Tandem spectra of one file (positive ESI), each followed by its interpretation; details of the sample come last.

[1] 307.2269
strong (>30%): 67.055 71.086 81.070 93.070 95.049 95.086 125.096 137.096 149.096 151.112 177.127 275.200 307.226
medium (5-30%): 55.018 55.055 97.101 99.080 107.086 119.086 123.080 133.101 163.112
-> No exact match. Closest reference: FA 18:3;O2 ([M+H-H2O]+ 293.2111), shifted by +14.0157 (+CH2). Ion formula C19H31O3+. Suggests one more CH2 (methylated form or homolog). The scaffold is a hypothesis. Retention 7.2 min.
Annotated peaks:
- 307.226 C19H31O3+ precursor
- 275.200 C18H27O2+ loss of CH4O
- 177.127 C12H17O+ loss of C7H14O2
- 163.112 C11H15O+ loss of C8H16O2
- 151.112 C10H15O+ loss of C9H16O2
- 149.096 C10H13O+ loss of C9H18O2
- 137.096 C9H13O+ loss of C10H18O2
- 125.096 C8H13O+ loss of C11H18O2
- 123.080 C8H11O+ loss of C11H20O2
- 119.086 C9H11+ loss of C10H20O3
- 107.086 C8H11+
- 99.080 C6H11O+
- 97.101 C7H13+
- 95.086 C7H11+
- 95.049 C6H7O+
- 93.070 C7H9+
- 81.070 C6H9+
- 67.055 C5H7+
- 55.055 C4H7+
- 55.018 C3H3O+

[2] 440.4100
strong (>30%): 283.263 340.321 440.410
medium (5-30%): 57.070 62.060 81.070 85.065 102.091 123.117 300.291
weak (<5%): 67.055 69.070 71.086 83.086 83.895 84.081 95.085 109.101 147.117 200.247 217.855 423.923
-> Likely formula C27H53NO3 ([M+H]+, ion C27H54NO3+). Likely class: Fatty Acyls. Retention 7.3 min.
Annotated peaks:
- 440.410 C27H54NO3+ precursor
- 340.321 C21H42NO2+ loss of C6H12O
- 283.263 C18H35O2+ loss of C9H19NO
- 123.117 C9H15+
- 102.091 C5H12NO+
- 95.085 C7H11+
- 85.065 C5H9O+
- 84.081 C5H10N+
- 81.070 C6H9+
- 62.060 C2H8NO+
- 57.070 C4H9+
Ranked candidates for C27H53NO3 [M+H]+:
- CCCCCCCCCCCCCCCC(=O)OCCN1C(C)(C)CC(O)CC1(C)C (in silico) 0.20
- none of these 0.80

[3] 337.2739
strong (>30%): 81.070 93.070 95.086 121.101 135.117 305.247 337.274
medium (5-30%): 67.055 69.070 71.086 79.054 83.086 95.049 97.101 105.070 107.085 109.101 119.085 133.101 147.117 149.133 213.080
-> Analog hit: FA 18:1;O methyl ester | [M+H-H2O]+ | delta +42.0106 | +C2H2O. That gives C21H37O3+. The link is tentative. Retention 7.3 min.
Annotated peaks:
- 337.274 C21H37O3+ precursor
- 305.247 C20H33O2+ loss of CH4O
- 149.133 C11H17+ loss of C10H20O3
- 147.117 C11H15+ loss of C10H22O3
- 119.085 C9H11+
- 109.101 C8H13+
- 107.085 C8H11+
- 105.070 C8H9+
- 97.101 C7H13+
- 95.086 C7H11+
- 93.070 C7H9+
- 83.086 C6H11+
- 81.070 C6H9+
- 79.054 C6H7+
- 71.086 C5H11+
- 69.070 C5H9+
- 67.055 C5H7+

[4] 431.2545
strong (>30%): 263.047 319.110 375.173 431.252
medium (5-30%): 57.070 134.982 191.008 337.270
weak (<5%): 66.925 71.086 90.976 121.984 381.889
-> Not annotated. Retention 7.3 min.

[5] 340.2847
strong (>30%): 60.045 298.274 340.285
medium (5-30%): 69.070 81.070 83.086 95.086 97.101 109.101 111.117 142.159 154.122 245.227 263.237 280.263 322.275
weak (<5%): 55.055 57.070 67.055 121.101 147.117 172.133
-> Likely formula C20H37NO3 ([M+H]+, ion C20H38NO3+). Retention 7.3 min.
Annotated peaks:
- 340.285 C20H38NO3+ precursor
- 322.275 C20H36NO2+ loss of H2O
- 298.274 C18H36NO2+ loss of C2H2O
- 280.263 C18H34NO+ loss of C2H4O2
- 263.237 C18H31O+ loss of C2H7NO2
- 245.227 C18H29+ loss of C2H9NO3
- 172.133 C9H18NO2+ loss of C11H20O
- 154.122 C9H16NO+ loss of C11H22O2
- 147.117 C11H15+ loss of C9H23NO3
- 142.159 C9H20N+ loss of C11H18O3
- 111.117 C8H15+
- 109.101 C8H13+
- 97.101 C7H13+
- 95.086 C7H11+
- 83.086 C6H11+
- 81.070 C6H9+
- 69.070 C5H9+
- 67.055 C5H7+
- 60.045 C2H6NO+
- 57.070 C4H9+
- 55.055 C4H7+

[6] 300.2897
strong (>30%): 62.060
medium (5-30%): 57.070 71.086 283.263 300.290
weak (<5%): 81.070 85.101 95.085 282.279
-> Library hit: Palmitoylethanolamide; C18H37NO2; [M+H]+; CCCCCCCCCCCCCCCC(=O)NCCO. Shorthand NAE 16:0. Chain, branch and double-bond positions are not determined. Compound class: Organic acids and derivatives / Carboximidic acids and derivatives. Retention 7.3 min.
Annotated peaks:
- 300.290 C18H38NO2+ precursor
- 283.263 C18H35O2+ loss of NH3
- 282.279 C18H36NO+ loss of H2O
- 95.085 C7H11+
- 85.101 C6H13+
- 81.070 C6H9+
- 71.086 C5H11+
- 62.060 C2H8NO+
- 57.070 C4H9+

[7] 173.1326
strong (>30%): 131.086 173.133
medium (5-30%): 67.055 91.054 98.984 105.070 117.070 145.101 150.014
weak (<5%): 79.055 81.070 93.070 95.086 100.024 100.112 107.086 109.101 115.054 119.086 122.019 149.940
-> The ion is C13H17+. Retention 7.3 min.
Annotated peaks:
- 173.133 C13H17+ precursor
- 145.101 C11H13+ loss of C2H4
- 131.086 C10H11+ loss of C3H6
- 119.086 C9H11+ loss of C4H6
- 117.070 C9H9+ loss of C4H8
- 109.101 C8H13+ loss of C5H4
- 105.070 C8H9+ loss of C5H8
- 95.086 C7H11+ loss of C6H6
- 93.070 C7H9+ loss of C6H8
- 91.054 C7H7+ loss of C6H10
- 81.070 C6H9+ loss of C7H8
- 79.055 C6H7+ loss of C7H10
- 67.055 C5H7+ loss of C8H10

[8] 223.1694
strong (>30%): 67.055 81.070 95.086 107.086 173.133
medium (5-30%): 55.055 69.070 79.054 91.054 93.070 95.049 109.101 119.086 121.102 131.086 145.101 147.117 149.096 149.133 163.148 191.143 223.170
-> The ion is C14H23O2+. Retention 7.3 min.
Annotated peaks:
- 223.170 C14H23O2+ precursor
- 191.143 C13H19O+ loss of CH4O
- 173.133 C13H17+ loss of CH6O2
- 163.148 C12H19+ loss of C2H4O2
- 149.133 C11H17+ loss of C3H6O2
- 149.096 C10H13O+ loss of C4H10O
- 147.117 C11H15+ loss of C3H8O2
- 145.101 C11H13+ loss of C3H10O2
- 119.086 C9H11+ loss of C5H12O2
- 109.101 C8H13+ loss of C6H10O2
- 107.086 C8H11+ loss of C6H12O2
- 95.086 C7H11+ loss of C7H12O2
- 95.049 C6H7O+ loss of C8H16O
- 93.070 C7H9+ loss of C7H14O2
- 91.054 C7H7+ loss of C7H16O2
- 81.070 C6H9+ loss of C8H14O2
- 79.054 C6H7+ loss of C8H16O2
- 69.070 C5H9+ loss of C9H14O2
- 67.055 C5H7+ loss of C9H16O2
- 55.055 C4H7+ loss of C10H16O2

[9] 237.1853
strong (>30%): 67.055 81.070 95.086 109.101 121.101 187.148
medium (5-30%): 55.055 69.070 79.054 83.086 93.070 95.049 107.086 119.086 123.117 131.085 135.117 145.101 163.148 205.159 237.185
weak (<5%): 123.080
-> The ion is C15H25O2+. Retention 7.3 min.
Annotated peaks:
- 237.185 C15H25O2+ precursor
- 205.159 C14H21O+ loss of CH4O
- 187.148 C14H19+ loss of CH6O2
- 163.148 C12H19+ loss of C3H6O2
- 123.117 C9H15+ loss of C6H10O2
- 123.080 C8H11O+ loss of C7H14O
- 119.086 C9H11+ loss of C6H14O2
- 109.101 C8H13+ loss of C7H12O2
- 107.086 C8H11+ loss of C7H14O2
- 95.086 C7H11+ loss of C8H14O2
- 95.049 C6H7O+ loss of C9H18O
- 93.070 C7H9+ loss of C8H16O2
- 83.086 C6H11+ loss of C9H14O2
- 81.070 C6H9+ loss of C9H16O2
- 79.054 C6H7+ loss of C9H18O2
- 69.070 C5H9+ loss of C10H16O2
- 67.055 C5H7+ loss of C10H18O2
- 55.055 C4H7+ loss of C11H18O2

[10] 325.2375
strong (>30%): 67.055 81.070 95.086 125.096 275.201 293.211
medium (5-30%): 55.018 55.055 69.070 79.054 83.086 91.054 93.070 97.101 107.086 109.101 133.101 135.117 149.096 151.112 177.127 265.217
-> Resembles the [M+H-H2O]+ spectrum of FA 18:2;O3 (m/z 311.2217); the precursor differs by +CH2. That gives C19H33O4+. The link is tentative. Retention 7.4 min.
Annotated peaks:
- 293.211 C18H29O3+ loss of CH4O
- 275.201 C18H27O2+ loss of CH6O2
- 177.127 C12H17O+ loss of C7H16O3
- 151.112 C10H15O+ loss of C9H18O3
- 149.096 C10H13O+ loss of C9H20O3
- 125.096 C8H13O+
- 109.101 C8H13+
- 107.086 C8H11+
- 97.101 C7H13+
- 95.086 C7H11+
- 93.070 C7H9+
- 91.054 C7H7+
- 83.086 C6H11+
- 81.070 C6H9+
- 79.054 C6H7+
- 69.070 C5H9+
- 67.055 C5H7+
- 55.055 C4H7+

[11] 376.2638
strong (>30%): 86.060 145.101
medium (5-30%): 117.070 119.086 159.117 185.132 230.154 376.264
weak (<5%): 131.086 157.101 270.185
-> Ion formula probably C26H34NO+. Retention 7.4 min.
Annotated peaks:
- 376.264 C26H34NO+ precursor
- 230.154 C15H20NO+ loss of C11H14
- 185.132 C14H17+ loss of C12H17NO
- 159.117 C12H15+
- 145.101 C11H13+
- 119.086 C9H11+
- 117.070 C9H9+
- 86.060 C4H8NO+

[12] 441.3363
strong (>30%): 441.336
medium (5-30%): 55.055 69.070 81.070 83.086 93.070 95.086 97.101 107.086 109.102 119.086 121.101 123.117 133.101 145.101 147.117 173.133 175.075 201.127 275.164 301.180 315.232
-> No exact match. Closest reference: enoxolone, CC1(C(=O)O)CCC2(C)CCC3(C)C(=CC(=O)C4C5(C)CCC(O)C(C)(C)C5CCC43C)C2C1 ([M+H-H2O]+ 453.3363), shifted by -12.0000 (-C). Ion formula C29H45O3+. Treat the relationship as a lead only. Retention 7.4 min.
Annotated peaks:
- 441.336 C29H45O3+ precursor
- 173.133 C13H17+
- 147.117 C11H15+
- 145.101 C11H13+
- 123.117 C9H15+
- 119.086 C9H11+
- 109.102 C8H13+
- 107.086 C8H11+
- 97.101 C7H13+
- 95.086 C7H11+
- 93.070 C7H9+
- 83.086 C6H11+
- 81.070 C6H9+
- 69.070 C5H9+
- 55.055 C4H7+

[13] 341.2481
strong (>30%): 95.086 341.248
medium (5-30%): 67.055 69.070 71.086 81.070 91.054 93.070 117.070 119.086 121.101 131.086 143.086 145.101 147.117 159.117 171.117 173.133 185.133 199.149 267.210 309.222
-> The ion is C23H33O2+. Retention 7.4 min.
Annotated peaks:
- 341.248 C23H33O2+ precursor
- 309.222 C22H29O+ loss of CH4O
- 267.210 C20H27+ loss of C3H6O2
- 199.149 C15H19+ loss of C8H14O2
- 185.133 C14H17+ loss of C9H16O2
- 173.133 C13H17+ loss of C10H16O2
- 171.117 C13H15+ loss of C10H18O2
- 159.117 C12H15+ loss of C11H18O2
- 147.117 C11H15+ loss of C12H18O2
- 145.101 C11H13+ loss of C12H20O2
- 143.086 C11H11+ loss of C12H22O2
- 131.086 C10H11+
- 119.086 C9H11+
- 117.070 C9H9+
- 95.086 C7H11+
- 93.070 C7H9+
- 91.054 C7H7+
- 81.070 C6H9+
- 71.086 C5H11+
- 69.070 C5H9+
- 67.055 C5H7+

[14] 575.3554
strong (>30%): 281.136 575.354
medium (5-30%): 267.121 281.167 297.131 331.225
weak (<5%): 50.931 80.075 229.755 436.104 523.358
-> Unassigned. Retention 7.4 min.

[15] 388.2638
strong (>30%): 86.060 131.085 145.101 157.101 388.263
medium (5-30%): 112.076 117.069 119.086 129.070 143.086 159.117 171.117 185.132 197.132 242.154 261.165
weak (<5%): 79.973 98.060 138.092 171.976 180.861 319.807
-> The ion is C27H34NO+. Retention 7.4 min.
Annotated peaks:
- 388.263 C27H34NO+ precursor
- 242.154 C16H20NO+ loss of C11H14
- 197.132 C15H17+ loss of C12H17NO
- 185.132 C14H17+
- 171.117 C13H15+
- 159.117 C12H15+
- 157.101 C12H13+
- 145.101 C11H13+
- 143.086 C11H11+
- 138.092 C8H12NO+
- 131.085 C10H11+
- 129.070 C10H9+
- 119.086 C9H11+
- 117.069 C9H9+
- 112.076 C6H10NO+
- 98.060 C5H8NO+
- 86.060 C4H8NO+

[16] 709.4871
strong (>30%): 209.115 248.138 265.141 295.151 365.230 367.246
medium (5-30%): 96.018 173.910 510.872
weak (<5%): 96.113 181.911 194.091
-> Unknown. Retention 7.5 min.

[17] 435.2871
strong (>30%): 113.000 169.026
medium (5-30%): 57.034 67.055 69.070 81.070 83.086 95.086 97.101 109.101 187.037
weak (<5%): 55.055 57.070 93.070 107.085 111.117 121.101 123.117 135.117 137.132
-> Likely formula C22H43O6P ([M+H]+, ion C22H44O6P+). Retention 7.5 min.
Annotated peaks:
- 187.037 C4H12O6P+
- 169.026 C4H10O5P+
- 123.117 C9H15+
- 113.000 CH6O4P+
- 109.101 C8H13+
- 97.101 C7H13+
- 95.086 C7H11+
- 83.086 C6H11+
- 81.070 C6H9+
- 69.070 C5H9+
- 67.055 C5H7+
- 57.034 C3H5O+
Ranked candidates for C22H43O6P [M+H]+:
- CCCCCCCCC=CCCCCCCC=COCC(O)COP(=O)(O)OC (in silico) 0.15
- none of these 0.85

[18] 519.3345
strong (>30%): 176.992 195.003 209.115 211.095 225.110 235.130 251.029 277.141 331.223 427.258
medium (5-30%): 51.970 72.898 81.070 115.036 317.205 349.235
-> Unknown. Retention 7.5 min.

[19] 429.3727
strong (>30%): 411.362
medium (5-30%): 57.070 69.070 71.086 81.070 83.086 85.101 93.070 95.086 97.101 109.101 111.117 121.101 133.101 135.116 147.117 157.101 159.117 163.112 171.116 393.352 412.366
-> Likely formula C29H48O2 ([M+H]+, ion C29H49O2+). Likely class: Steroids and steroid derivatives. Retention 7.5 min.
Annotated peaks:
- 411.362 C29H47O+ loss of H2O
- 393.352 C29H45+ loss of 2 H2O
- 171.116 C13H15+
- 163.112 C11H15O+
- 159.117 C12H15+
- 157.101 C12H13+
- 147.117 C11H15+
- 111.117 C8H15+
- 109.101 C8H13+
- 97.101 C7H13+
- 95.086 C7H11+
- 93.070 C7H9+
- 85.101 C6H13+
- 83.086 C6H11+
- 81.070 C6H9+
- 71.086 C5H11+
- 69.070 C5H9+
- 57.070 C4H9+
Ranked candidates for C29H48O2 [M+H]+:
- 6alpha-hydroxystigmast-4-en-3-one, CCC(CCC(C)C1CCC2C3CC(O)C4=CC(=O)CCC4(C)C3CCC12C)C(C)C 0.08
- CCC(CCC(C)C1CCC2C3C(=O)C=C4CC(O)CCC4(C)C3CCC12C)C(C)C 0.08
- none of these 0.84

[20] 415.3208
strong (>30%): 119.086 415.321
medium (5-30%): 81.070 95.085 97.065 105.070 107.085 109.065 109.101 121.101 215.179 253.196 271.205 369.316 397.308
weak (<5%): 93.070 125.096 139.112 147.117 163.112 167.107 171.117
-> The ion is C27H43O3+. Retention 7.5 min.
Annotated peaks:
- 415.321 C27H43O3+ precursor
- 369.316 C26H41O+ loss of CH2O2
- 271.205 C19H27O+ loss of C8H16O2
- 253.196 C19H25+ loss of C8H18O3
- 215.179 C16H23+
- 171.117 C13H15+
- 167.107 C10H15O2+
- 163.112 C11H15O+
- 147.117 C11H15+
- 139.112 C9H15O+
- 125.096 C8H13O+
- 119.086 C9H11+
- 109.101 C8H13+
- 109.065 C7H9O+
- 107.085 C8H11+
- 105.070 C8H9+
- 97.065 C6H9O+
- 95.085 C7H11+
- 93.070 C7H9+
- 81.070 C6H9+

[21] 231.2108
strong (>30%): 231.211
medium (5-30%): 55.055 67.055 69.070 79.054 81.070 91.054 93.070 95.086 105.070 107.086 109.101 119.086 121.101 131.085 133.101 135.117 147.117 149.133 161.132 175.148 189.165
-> The ion is C17H27+. Retention 7.6 min.
Annotated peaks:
- 231.211 C17H27+ precursor
- 189.165 C14H21+ loss of C3H6
- 175.148 C13H19+ loss of C4H8
- 161.132 C12H17+ loss of C5H10
- 149.133 C11H17+ loss of C6H10
- 147.117 C11H15+ loss of C6H12
- 131.085 C10H11+ loss of C7H16
- 119.086 C9H11+ loss of C8H16
- 109.101 C8H13+ loss of C9H14
- 107.086 C8H11+ loss of C9H16
- 105.070 C8H9+ loss of C9H18
- 95.086 C7H11+ loss of C10H16
- 93.070 C7H9+ loss of C10H18
- 91.054 C7H7+ loss of C10H20
- 81.070 C6H9+ loss of C11H18
- 79.054 C6H7+ loss of C11H20
- 69.070 C5H9+ loss of C12H18
- 67.055 C5H7+ loss of C12H20
- 55.055 C4H7+ loss of C13H20

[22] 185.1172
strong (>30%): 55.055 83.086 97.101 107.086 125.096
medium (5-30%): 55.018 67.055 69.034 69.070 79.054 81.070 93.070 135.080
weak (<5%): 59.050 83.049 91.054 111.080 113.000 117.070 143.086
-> Level 3: related to the [M+H-H2O]+ ion of Azelaic acid, O=C(O)CCCCCCCC(=O)O, with +CH2 (+14.0157 Da). That gives C10H17O3+. Probably one more CH2 (methylated form or homolog); the site is not known. Retention 7.6 min.
Annotated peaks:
- 135.080 C9H11O+ loss of CH6O2
- 125.096 C8H13O+ loss of C2H4O2
- 111.080 C7H11O+ loss of C3H6O2
- 107.086 C8H11+ loss of C2H6O3
- 97.101 C7H13+ loss of C3H4O3
- 93.070 C7H9+ loss of C3H8O3
- 91.054 C7H7+ loss of C3H10O3
- 83.086 C6H11+ loss of C4H6O3
- 83.049 C5H7O+ loss of C5H10O2
- 81.070 C6H9+ loss of C4H8O3
- 79.054 C6H7+ loss of C4H10O3
- 69.070 C5H9+ loss of C5H8O3
- 69.034 C4H5O+ loss of C6H12O2
- 67.055 C5H7+ loss of C5H10O3
- 59.050 C3H7O+ loss of C7H10O2
- 55.055 C4H7+ loss of C6H10O3
- 55.018 C3H3O+ loss of C7H14O2

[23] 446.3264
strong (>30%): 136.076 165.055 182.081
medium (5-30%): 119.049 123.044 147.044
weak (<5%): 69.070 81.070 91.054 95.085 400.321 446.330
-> The ion is C27H44NO4+. Retention 7.6 min.
Annotated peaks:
- 446.330 C27H44NO4+ precursor
- 182.081 C9H12NO3+
- 165.055 C9H9O3+
- 147.044 C9H7O2+
- 136.076 C8H10NO+
- 123.044 C7H7O2+
- 119.049 C8H7O+

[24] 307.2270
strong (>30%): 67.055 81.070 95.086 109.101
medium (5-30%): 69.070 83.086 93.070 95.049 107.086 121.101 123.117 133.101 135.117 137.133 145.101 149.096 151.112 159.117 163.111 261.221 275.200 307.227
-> The ion is C19H31O3+. Retention 7.6 min.
Annotated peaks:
- 307.227 C19H31O3+ precursor
- 275.200 C18H27O2+ loss of CH4O
- 261.221 C18H29O+ loss of CH2O2
- 163.111 C11H15O+ loss of C8H16O2
- 159.117 C12H15+ loss of C7H16O3
- 151.112 C10H15O+ loss of C9H16O2
- 149.096 C10H13O+ loss of C9H18O2
- 145.101 C11H13+ loss of C8H18O3
- 137.133 C10H17+ loss of C9H14O3
- 123.117 C9H15+ loss of C10H16O3
- 109.101 C8H13+ loss of C11H18O3
- 107.086 C8H11+
- 95.086 C7H11+
- 95.049 C6H7O+
- 93.070 C7H9+
- 83.086 C6H11+
- 81.070 C6H9+
- 69.070 C5H9+
- 67.055 C5H7+

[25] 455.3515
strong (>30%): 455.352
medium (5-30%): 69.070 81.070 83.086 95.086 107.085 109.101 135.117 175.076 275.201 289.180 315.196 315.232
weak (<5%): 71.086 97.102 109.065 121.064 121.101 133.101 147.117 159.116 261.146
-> The ion is C30H47O3+. Retention 7.6 min.
Annotated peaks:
- 455.352 C30H47O3+ precursor
- 315.232 C21H31O2+ loss of C9H16O
- 315.196 C20H27O3+ loss of C10H20
- 289.180 C18H25O3+ loss of C12H22
- 275.201 C18H27O2+ loss of C12H20O
- 175.076 C11H11O2+
- 159.116 C12H15+
- 147.117 C11H15+
- 121.064 C8H9O+
- 109.101 C8H13+
- 109.065 C7H9O+
- 107.085 C8H11+
- 97.102 C7H13+
- 95.086 C7H11+
- 83.086 C6H11+
- 81.070 C6H9+
- 71.086 C5H11+
- 69.070 C5H9+

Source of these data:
Source given for the study: environmental samples
Acquired on: Q Exactive
Preparation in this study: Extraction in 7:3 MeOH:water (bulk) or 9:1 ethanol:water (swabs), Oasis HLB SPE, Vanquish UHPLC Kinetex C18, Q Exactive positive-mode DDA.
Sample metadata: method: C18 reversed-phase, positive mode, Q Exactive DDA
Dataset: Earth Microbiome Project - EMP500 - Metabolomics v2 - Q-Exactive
